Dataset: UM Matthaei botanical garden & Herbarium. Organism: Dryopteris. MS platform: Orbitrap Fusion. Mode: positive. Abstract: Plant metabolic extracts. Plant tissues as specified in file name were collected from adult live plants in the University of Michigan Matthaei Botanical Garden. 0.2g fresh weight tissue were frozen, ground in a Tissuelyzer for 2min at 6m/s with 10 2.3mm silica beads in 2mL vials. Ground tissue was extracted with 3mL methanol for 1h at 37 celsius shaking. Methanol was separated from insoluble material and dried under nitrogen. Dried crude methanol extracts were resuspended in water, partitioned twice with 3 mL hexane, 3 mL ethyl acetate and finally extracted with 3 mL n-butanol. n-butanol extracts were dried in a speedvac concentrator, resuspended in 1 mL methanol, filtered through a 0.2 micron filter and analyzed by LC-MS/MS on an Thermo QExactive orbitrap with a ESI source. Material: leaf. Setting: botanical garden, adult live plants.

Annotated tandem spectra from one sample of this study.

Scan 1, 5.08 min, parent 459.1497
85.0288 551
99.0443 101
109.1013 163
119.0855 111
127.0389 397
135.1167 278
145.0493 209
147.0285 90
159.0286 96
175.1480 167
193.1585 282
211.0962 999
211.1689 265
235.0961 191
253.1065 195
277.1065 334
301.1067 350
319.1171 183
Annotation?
Composition C20H27O12+; not identified further.
Assigned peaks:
85.0288 C4H5O2+
99.0443 C5H7O2+
109.1013 C8H13+
119.0855 C9H11+
127.0389 C6H7O3+
135.1167 C10H15+
145.0493 C6H9O4+
147.0285 C5H7O5+
159.0286 C6H7O5+
175.1480 C13H19+
193.1585 C13H21O+
211.0962 C11H15O4+
211.1689 C13H23O2+
235.0961 C13H15O4+
253.1065 C13H17O5+
277.1065 C15H17O5+
301.1067 C17H17O5+
319.1171 C17H19O6+

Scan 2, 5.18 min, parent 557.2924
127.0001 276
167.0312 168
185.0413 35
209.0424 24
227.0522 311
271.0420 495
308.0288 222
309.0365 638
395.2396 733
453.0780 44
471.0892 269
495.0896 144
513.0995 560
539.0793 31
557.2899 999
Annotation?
No confident match or formula.

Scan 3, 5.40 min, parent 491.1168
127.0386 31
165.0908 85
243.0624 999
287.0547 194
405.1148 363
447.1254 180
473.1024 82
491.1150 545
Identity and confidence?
Likely formula C21H24O12 ([M+Na]+, ion C21H24NaO12+).
Assigned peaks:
165.0908 C10H13O2+
243.0624 C12H12NaO4+
287.0547 C15H11O6+
405.1148 C18H22NaO9+ (C3H2O3 lost)
447.1254 C20H24NaO10+ (CO2 lost)
491.1150 C21H24NaO12+ (precursor)

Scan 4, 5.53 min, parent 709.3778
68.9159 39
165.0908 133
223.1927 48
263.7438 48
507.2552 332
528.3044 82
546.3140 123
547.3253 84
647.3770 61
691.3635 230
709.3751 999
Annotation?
Formula C42H49FN4O5 ([M+H]+), rings plus double bonds: 20. No structure assigned.
Assigned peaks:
165.0908 C10H13O2+
547.3253 C36H40FN4+
647.3770 C41H48FN4O2+ (CH2O3 lost)
691.3635 C42H48FN4O4+ (H2O lost)
709.3751 C42H50FN4O5+ (precursor)

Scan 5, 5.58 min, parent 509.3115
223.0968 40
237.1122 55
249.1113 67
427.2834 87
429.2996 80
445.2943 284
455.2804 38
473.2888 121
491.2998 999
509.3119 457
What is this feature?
Ion formula probably C28H45O8+.
Assigned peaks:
237.1122 C13H17O4+
249.1113 C14H17O4+
427.2834 C27H39O4+ (CH6O4 lost)
429.2996 C27H41O4+ (CH4O4 lost)
445.2943 C27H41O5+ (CH2O2 + H2O lost)
473.2888 C28H41O6+ (2 H2O lost)
491.2998 C28H43O7+ (H2O lost)
509.3119 C28H45O8+ (precursor)
